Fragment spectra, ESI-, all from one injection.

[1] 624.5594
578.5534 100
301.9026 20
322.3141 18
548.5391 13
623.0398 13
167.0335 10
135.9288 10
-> Composition C38H74NO5-; not identified further. Class: Sphingolipids. tR 748 s. Energy setting: 25.
Peak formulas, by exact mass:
- 578.5534 C37H72NO3-

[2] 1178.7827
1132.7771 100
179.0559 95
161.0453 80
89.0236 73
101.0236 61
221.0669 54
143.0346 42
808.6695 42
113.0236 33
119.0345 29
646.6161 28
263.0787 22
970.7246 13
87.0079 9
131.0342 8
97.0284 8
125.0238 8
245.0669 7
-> Composition C61H112NO20-; not identified further. tR 745 s. Energy setting: 25.
Peak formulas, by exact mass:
- 119.0345 C4H7O4-
- 125.0238 C6H5O3-
- 143.0346 C6H7O4-
- 161.0453 C6H9O5-
- 179.0559 C6H11O6-
- 221.0669 C8H13O7-
- 245.0669 C10H13O7-
- 263.0787 C10H15O8-
- 808.6695 C48H90NO8-
- 970.7246 C54H100NO13-
- 1132.7771 C60H110NO18-

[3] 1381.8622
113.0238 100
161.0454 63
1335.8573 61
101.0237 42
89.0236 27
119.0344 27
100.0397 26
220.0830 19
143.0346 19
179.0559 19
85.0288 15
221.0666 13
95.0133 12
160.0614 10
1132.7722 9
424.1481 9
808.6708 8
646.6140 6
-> Composition C69H125N2O25-; not identified further. Class: Sphingolipids. tR 722 s. Energy setting: 25.
Peak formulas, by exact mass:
- 85.0288 C4H5O2-
- 95.0133 C5H3O2-
- 100.0397 C4H6NO2-
- 113.0238 C5H5O3-
- 119.0344 C4H7O4-
- 143.0346 C6H7O4-
- 160.0614 C6H10NO4-
- 161.0454 C6H9O5-
- 179.0559 C6H11O6-
- 220.0830 C8H14NO6-
- 221.0666 C8H13O7-
- 1335.8573 C68H123N2O23-

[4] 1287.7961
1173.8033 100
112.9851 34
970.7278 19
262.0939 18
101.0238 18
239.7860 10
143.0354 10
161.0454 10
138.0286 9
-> Composition C64H114F3N2O20-; not identified further. Another ion of the same compound would help confirm this. tR 737 s. Energy setting: 25.
Peak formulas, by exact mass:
- 101.0238 C4H5O3-
- 112.9851 C2F3O2-
- 143.0354 C6H7O4-
- 161.0454 C6H9O5-
- 262.0939 C10H16NO7-

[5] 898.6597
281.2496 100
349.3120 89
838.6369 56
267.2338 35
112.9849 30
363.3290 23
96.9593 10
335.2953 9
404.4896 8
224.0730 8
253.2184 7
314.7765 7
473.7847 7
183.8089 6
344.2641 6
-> [M+HCOO]- of PC 18:1_23:2, C49H92NO8P (rule-based lipid annotation). Chain lengths come from the fragments; sn-positions and double-bond positions are open. tR 740 s. Energy setting: 25.
Peak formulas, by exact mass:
- 224.0730 C14H10NO2-
- 253.2184 C16H29O2-
- 267.2338 C17H31O2-
- 281.2496 C18H33O2-
- 349.3120 C23H41O2-
- 363.3290 C24H43O2-
- 838.6369 C48H89NO8P-

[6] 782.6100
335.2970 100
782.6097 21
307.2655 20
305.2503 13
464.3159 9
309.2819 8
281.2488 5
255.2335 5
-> Composition C45H85NO7P-; not identified further. tR 745 s. Energy setting: 25.
Peak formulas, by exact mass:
- 255.2335 C16H31O2-
- 281.2488 C18H33O2-
- 305.2503 C20H33O2-
- 307.2655 C20H35O2-
- 335.2970 C22H39O2-
- 464.3159 C23H47NO6P-
- 782.6097 precursor

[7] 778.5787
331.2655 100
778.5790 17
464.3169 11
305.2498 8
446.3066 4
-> Lipid PE O-40:5 (C45H82NO7P, [M-H]-); chains and positions are not fixed. tR 740 s. Energy setting: 25.
Peak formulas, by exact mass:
- 305.2498 C20H33O2-
- 331.2655 C22H35O2-
- 464.3169 C23H47NO6P-
- 778.5790 precursor

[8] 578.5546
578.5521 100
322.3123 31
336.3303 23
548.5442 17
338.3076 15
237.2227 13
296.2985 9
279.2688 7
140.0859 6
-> C37H72NO3-; most likely C37H73NO3 as [M-H]-. No structure assigned. Class: Sphingolipids. tR 752 s. Energy setting: 25.
Peak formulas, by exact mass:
- 237.2227 C16H29O-
- 322.3123 C21H40NO-
- 338.3076 C21H40NO2-
- 548.5442 C36H70NO2-
- 578.5521 precursor

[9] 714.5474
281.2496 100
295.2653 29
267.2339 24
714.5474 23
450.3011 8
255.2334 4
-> Composition C40H77NO7P-; not identified further. tR 723 s. Energy setting: 25.
Peak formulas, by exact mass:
- 255.2334 C16H31O2-
- 267.2339 C17H31O2-
- 281.2496 C18H33O2-
- 295.2653 C19H35O2-
- 450.3011 C22H45NO6P-
- 714.5474 precursor

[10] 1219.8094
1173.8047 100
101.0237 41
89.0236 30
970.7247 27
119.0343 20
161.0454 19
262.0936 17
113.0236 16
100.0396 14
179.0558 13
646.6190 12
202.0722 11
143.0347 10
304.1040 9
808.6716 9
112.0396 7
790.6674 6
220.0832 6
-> Composition C63H115N2O20-; not identified further. tR 735 s. Energy setting: 25.
Peak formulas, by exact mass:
- 143.0347 C6H7O4-
- 161.0454 C6H9O5-
- 179.0558 C6H11O6-
- 202.0722 C8H12NO5-
- 220.0832 C8H14NO6-
- 262.0936 C10H16NO7-
- 304.1040 C12H18NO8-
- 808.6716 C48H90NO8-
- 970.7247 C54H100NO13-
- 1173.8047 C62H113N2O18-

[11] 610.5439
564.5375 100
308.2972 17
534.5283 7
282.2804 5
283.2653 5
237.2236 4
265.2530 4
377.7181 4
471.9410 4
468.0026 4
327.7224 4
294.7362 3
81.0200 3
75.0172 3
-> Composition C37H72NO5-; not identified further. Class: Sphingolipids. tR 717 s. Energy setting: 25.
Peak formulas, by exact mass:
- 237.2236 C16H29O-
- 282.2804 C18H36NO-
- 283.2653 C18H35O2-
- 308.2972 C20H38NO-
- 534.5283 C35H68NO2-
- 564.5375 C36H70NO3-

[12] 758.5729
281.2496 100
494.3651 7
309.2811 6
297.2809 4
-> C42H81NO8P-; most likely C42H82NO8P as [M-H]-. No structure assigned. tR 746 s. Energy setting: 25.
Peak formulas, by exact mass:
- 281.2496 C18H33O2-
- 309.2811 C20H37O2-

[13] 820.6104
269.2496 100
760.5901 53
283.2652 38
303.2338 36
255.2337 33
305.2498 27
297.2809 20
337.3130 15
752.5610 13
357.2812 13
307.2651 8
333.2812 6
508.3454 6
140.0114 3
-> phosphatidylcholine; PC 35:0; C43H86NO8P; [M+HCOO]-. tR 719 s. Energy setting: 25.
Peak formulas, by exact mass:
- 255.2337 C16H31O2-
- 269.2496 C17H33O2-
- 283.2652 C18H35O2-
- 297.2809 C19H37O2-
- 303.2338 C20H31O2-
- 305.2498 C20H33O2-
- 307.2651 C20H35O2-
- 333.2812 C22H37O2-
- 337.3130 C22H41O2-
- 357.2812 C24H37O2-
- 752.5610 C43H79NO7P-
- 760.5901 C42H83NO8P-

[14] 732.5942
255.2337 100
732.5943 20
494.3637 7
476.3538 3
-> Composition C41H83NO7P-; not identified further. tR 743 s. Energy setting: 25.
Peak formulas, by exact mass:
- 255.2337 C16H31O2-
- 494.3637 C25H53NO6P-
- 732.5943 precursor

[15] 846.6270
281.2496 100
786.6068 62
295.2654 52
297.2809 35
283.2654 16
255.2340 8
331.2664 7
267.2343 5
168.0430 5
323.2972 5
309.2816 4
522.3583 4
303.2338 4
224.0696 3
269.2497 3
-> Level 3: PC 37:1 | C45H88NO8P | [M+HCOO]-. tR 735 s. Energy setting: 25.
Peak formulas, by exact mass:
- 168.0430 C4H11NO4P-
- 255.2340 C16H31O2-
- 267.2343 C17H31O2-
- 281.2496 C18H33O2-
- 283.2654 C18H35O2-
- 295.2654 C19H35O2-
- 297.2809 C19H37O2-
- 309.2816 C20H37O2-
- 323.2972 C21H39O2-
- 522.3583 C26H53NO7P-

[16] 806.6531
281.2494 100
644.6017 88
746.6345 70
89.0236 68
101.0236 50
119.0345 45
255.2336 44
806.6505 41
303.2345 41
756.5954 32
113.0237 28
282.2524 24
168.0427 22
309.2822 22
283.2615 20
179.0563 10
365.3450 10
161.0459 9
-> Composition C48H88NO8-; not identified further. tR 732 s. Energy setting: 25.
Peak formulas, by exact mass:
- 119.0345 C4H7O4-
- 161.0459 C6H9O5-
- 168.0427 C8H8O4-•
- 179.0563 C6H11O6-
- 255.2336 C16H31O2-
- 281.2494 C18H33O2-
- 303.2345 C20H31O2-
- 644.6017 C42H78NO3-
- 746.6345 C46H84NO6-
- 756.5954 C47H80O7-•
- 806.6505 precursor

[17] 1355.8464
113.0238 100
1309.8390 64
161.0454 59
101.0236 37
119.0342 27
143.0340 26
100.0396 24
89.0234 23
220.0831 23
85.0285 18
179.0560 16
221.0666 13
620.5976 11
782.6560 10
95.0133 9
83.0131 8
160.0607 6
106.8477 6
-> Composition C67H123N2O25-; not identified further. tR 726 s. Energy setting: 25.
Peak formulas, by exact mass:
- 83.0131 C4H3O2-
- 95.0133 C5H3O2-
- 113.0238 C5H5O3-
- 161.0454 C6H9O5-
- 179.0560 C6H11O6-
- 220.0831 C8H14NO6-
- 221.0666 C8H13O7-
- 1309.8390 C66H121N2O23-

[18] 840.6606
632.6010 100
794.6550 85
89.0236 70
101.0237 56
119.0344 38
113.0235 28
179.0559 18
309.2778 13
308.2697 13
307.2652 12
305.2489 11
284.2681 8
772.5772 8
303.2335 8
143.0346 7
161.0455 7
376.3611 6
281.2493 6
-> Composition C48H90NO10-; not identified further. tR 751 s. Energy setting: 25.
Peak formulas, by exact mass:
- 119.0344 C4H7O4-
- 143.0346 C6H7O4-
- 161.0455 C6H9O5-
- 179.0559 C6H11O6-
- 281.2493 C18H33O2-
- 303.2335 C20H31O2-
- 305.2489 C20H33O2-
- 307.2652 C20H35O2-
- 632.6010 C41H78NO3-
- 794.6550 C47H88NO8-

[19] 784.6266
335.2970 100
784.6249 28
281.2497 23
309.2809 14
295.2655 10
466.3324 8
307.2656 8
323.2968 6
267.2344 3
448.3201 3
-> C45H87NO7P-; most likely C45H88NO7P as [M-H]-. No structure assigned. Class: Glycerophospholipids. tR 753 s. Energy setting: 25.
Peak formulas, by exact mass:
- 281.2497 C18H33O2-
- 295.2655 C19H35O2-
- 307.2656 C20H35O2-
- 309.2809 C20H37O2-
- 323.2968 C21H39O2-
- 335.2970 C22H39O2-
- 466.3324 C23H49NO6P-
- 784.6249 precursor

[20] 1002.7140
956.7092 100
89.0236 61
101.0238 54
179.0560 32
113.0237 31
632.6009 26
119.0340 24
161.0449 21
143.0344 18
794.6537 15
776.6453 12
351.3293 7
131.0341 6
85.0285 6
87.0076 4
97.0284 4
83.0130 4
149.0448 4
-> Composition C54H100NO15-; not identified further. tR 728 s. Energy setting: 25.
Peak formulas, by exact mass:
- 101.0238 C4H5O3-
- 179.0560 C6H11O6-
- 632.6009 C41H78NO3-
- 776.6453 C47H86NO7-
- 794.6537 C47H88NO8-
- 956.7092 C53H98NO13-

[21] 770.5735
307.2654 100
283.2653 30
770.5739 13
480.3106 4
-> Lipid: PE 18:0_20:2 (C43H82NO8P, [M-H]-). tR 745 s. Energy setting: 25.
Peak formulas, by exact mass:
- 283.2653 C18H35O2-
- 307.2654 C20H35O2-
- 480.3106 C23H47NO7P-
- 770.5739 precursor

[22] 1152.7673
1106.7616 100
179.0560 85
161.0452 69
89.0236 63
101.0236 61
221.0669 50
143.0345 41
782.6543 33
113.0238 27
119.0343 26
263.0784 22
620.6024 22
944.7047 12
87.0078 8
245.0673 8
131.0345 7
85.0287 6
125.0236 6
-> Composition C59H110NO20-; not identified further. Another ion of the same compound would help confirm this. tR 745 s. Energy setting: 25.
Peak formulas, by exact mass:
- 113.0238 C5H5O3-
- 131.0345 C5H7O4-
- 143.0345 C6H7O4-
- 161.0452 C6H9O5-
- 179.0560 C6H11O6-
- 221.0669 C8H13O7-
- 245.0673 C10H13O7-
- 263.0784 C10H15O8-
- 782.6543 C46H88NO8-
- 1106.7616 C58H108NO18-

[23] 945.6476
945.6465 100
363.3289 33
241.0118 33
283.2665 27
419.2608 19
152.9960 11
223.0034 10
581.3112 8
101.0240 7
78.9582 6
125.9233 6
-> Fragments are those of a phosphatidylinositol. Mass fits PI 18:0_24:2, C51H95O13P, as [M-H]-. Double-bond positions are not determined. tR 752 s. Energy setting: 25.
Peak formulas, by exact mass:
- 101.0240 C4H5O3-
- 152.9960 C3H6O5P-
- 241.0118 C6H10O8P-
- 363.3289 C24H43O2-
- 419.2608 C28H35O3-
- 581.3112 C27H50O11P-
- 945.6465 precursor

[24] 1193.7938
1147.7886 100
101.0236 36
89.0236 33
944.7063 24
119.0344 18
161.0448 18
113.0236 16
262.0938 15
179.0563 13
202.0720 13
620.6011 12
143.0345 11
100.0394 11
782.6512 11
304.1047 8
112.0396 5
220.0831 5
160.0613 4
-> Composition C61H113N2O20-; not identified further. Class: Sphingolipids. tR 740 s. Energy setting: 25.
Peak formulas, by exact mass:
- 119.0344 C4H7O4-
- 143.0345 C6H7O4-
- 160.0613 C6H10NO4-
- 179.0563 C6H11O6-
- 202.0720 C8H12NO5-
- 220.0831 C8H14NO6-
- 262.0938 C10H16NO7-
- 304.1047 C12H18NO8-
- 944.7063 C52H98NO13-
- 1147.7886 C60H111N2O18-

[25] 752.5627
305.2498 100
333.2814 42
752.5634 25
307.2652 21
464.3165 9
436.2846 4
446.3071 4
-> C43H79NO7P-; most likely C43H80NO7P as [M-H]-. No structure assigned. Class: Glycerophospholipids. tR 720 s. Energy setting: 25.
Peak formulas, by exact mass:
- 305.2498 C20H33O2-
- 307.2652 C20H35O2-
- 333.2814 C22H37O2-
- 436.2846 C21H43NO6P-
- 464.3165 C23H47NO6P-
- 752.5634 precursor

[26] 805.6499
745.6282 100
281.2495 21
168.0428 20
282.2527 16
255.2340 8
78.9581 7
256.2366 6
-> sphingomyelin; SM 38:0;O2; C43H89N2O6P; [M+HCOO]-. Sum composition; the individual chains are not resolved. tR 724 s. Energy setting: 25.
Peak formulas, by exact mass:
- 168.0428 C4H11NO4P-
- 255.2340 C16H31O2-
- 281.2495 C18H33O2-

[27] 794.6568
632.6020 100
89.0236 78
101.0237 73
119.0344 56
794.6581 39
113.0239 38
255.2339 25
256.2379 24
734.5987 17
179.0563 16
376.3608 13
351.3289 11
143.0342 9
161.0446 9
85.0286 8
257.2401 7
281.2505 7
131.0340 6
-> Lipid HexCer 41:2;O2 (C47H89NO8, [M-H]-); chains and positions are not fixed. tR 754 s. Energy setting: 25.
Peak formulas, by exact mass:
- 113.0239 C5H5O3-
- 119.0344 C4H7O4-
- 179.0563 C6H11O6-
- 255.2339 C16H31O2-
- 351.3289 C23H43O2-
- 632.6020 C41H78NO3-
- 794.6581 precursor

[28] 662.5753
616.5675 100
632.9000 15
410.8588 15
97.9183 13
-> Composition C41H76NO5-; not identified further. tR 725 s. Energy setting: 25.
Peak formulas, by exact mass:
- 616.5675 C40H74NO3-

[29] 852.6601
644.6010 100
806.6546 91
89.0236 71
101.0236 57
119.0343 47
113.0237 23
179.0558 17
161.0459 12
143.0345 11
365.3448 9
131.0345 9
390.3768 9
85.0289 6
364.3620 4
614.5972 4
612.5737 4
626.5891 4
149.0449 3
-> Composition C49H90NO10-; not identified further. Class: Sphingolipids. tR 729 s. Energy setting: 25.
Peak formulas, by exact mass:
- 85.0289 C4H5O2-
- 131.0345 C5H7O4-
- 143.0345 C6H7O4-
- 161.0459 C6H9O5-
- 179.0558 C6H11O6-
- 644.6010 C42H78NO3-
- 806.6546 C48H88NO8-

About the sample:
Sample origin: Homo sapiens
Acquired on: ABI Sciex 6600 TripleTOF
Study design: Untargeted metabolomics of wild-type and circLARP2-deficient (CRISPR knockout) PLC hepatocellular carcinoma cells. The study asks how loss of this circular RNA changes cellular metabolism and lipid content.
Sample metadata: material: Cultured cells; strain: PLC/PRF/5 (PLC) hepatocellular carcinoma cell line; genotype: circLARP2 knockout; chromatography: HILIC; ACQUITY UPLC BEH Amide (100 x 2.1mm,1.7um)
Study: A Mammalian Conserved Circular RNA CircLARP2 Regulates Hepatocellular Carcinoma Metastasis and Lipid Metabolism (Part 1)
